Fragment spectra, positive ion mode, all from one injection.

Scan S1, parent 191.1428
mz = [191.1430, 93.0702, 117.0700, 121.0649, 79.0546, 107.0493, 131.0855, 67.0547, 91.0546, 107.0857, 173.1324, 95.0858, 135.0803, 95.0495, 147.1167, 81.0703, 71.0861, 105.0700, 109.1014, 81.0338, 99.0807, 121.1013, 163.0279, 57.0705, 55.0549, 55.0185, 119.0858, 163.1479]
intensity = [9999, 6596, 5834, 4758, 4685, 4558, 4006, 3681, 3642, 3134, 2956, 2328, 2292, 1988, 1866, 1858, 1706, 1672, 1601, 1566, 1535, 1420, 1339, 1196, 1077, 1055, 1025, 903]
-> The ion is C13H19O+. It comes off at 18.2 min.

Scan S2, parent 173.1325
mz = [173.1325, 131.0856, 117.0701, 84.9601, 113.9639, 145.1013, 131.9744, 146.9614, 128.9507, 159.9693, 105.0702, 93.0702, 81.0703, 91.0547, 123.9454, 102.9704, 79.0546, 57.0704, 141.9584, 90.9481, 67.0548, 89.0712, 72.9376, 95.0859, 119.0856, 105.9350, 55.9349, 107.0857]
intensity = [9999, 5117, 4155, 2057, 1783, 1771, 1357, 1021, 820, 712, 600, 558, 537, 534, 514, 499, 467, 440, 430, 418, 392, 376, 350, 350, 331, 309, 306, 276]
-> Main product ions: 145.1013 C11H13+, 131.0856 C10H11+, 117.0701 C9H9+, 105.0702 C8H9+. The ion is C13H17+. It comes off at 18.2 min.

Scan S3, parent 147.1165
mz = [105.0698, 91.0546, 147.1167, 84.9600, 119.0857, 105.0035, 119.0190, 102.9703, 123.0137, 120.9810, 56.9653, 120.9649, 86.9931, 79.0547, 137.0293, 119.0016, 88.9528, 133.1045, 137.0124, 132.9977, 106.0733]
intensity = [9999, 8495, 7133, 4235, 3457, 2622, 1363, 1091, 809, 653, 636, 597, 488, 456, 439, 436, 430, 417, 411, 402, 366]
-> The ion is C11H15+. May be an in-source fragment. It comes off at 18.2 min.

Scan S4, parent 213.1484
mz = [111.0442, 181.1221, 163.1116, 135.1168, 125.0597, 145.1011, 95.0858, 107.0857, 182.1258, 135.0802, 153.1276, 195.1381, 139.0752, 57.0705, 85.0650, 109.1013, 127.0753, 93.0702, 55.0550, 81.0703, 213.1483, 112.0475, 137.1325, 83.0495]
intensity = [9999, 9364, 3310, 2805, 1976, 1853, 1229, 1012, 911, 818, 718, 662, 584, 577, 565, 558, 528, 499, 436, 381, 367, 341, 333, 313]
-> Peaks explained: 181.1221 C11H17O2+, 163.1116 C11H15O+, 145.1011 C11H13+, 135.1168 C10H15+, 125.0597 C7H9O2+, 111.0442 C6H7O2+. The ion is C12H21O3+. It comes off at 18.3 min.

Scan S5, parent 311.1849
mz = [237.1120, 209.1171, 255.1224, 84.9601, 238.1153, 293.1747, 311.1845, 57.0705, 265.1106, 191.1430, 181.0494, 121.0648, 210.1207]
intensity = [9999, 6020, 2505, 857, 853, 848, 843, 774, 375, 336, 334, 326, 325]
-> Fragment formulas: 237.1120 C13H17O4+, 209.1171 C12H17O3+. Best ion formula, uncertain: C17H27O5+. It comes off at 18.3 min.

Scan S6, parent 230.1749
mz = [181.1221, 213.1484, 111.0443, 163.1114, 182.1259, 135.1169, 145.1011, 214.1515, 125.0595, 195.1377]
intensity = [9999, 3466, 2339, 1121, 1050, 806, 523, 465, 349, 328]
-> Main product ions: 213.1484 C12H21O3+, 181.1221 C11H17O2+, 111.0443 C6H7O2+. Ion C12H24NO3+, likely [M+NH4]+ of C12H20O3; structure open. It comes off at 18.3 min.

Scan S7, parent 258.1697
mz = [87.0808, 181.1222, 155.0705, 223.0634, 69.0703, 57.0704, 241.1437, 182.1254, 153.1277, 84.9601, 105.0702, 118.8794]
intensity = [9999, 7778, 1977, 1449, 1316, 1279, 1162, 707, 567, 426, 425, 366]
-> Fragment formulas: 181.1222 C11H17O2+, 155.0705 C8H11O3+, 87.0808 C5H11O+, 69.0703 C5H9+. The ion is C13H24NO4+. It comes off at 18.3 min.

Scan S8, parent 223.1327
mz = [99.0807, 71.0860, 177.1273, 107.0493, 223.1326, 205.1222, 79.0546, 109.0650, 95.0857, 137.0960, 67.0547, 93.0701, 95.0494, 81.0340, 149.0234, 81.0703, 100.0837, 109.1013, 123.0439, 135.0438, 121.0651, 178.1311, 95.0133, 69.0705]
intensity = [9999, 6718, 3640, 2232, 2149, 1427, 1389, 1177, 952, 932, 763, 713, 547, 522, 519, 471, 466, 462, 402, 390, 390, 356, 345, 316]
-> Assigned ions: 177.1273 C12H17O+, 107.0493 C7H7O+, 99.0807 C6H11O+, 71.0860 C5H11+. The ion is C13H19O3+. It comes off at 18.3 min.

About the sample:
Organism or sample type: Pavona decussata
Acquired on: ThermoTM Q-ExactiveTM mass spectrometer
Preparation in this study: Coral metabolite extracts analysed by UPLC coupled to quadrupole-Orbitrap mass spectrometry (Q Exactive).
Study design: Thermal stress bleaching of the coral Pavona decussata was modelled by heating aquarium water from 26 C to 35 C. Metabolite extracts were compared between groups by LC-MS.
Sample metadata: material: coral
Study: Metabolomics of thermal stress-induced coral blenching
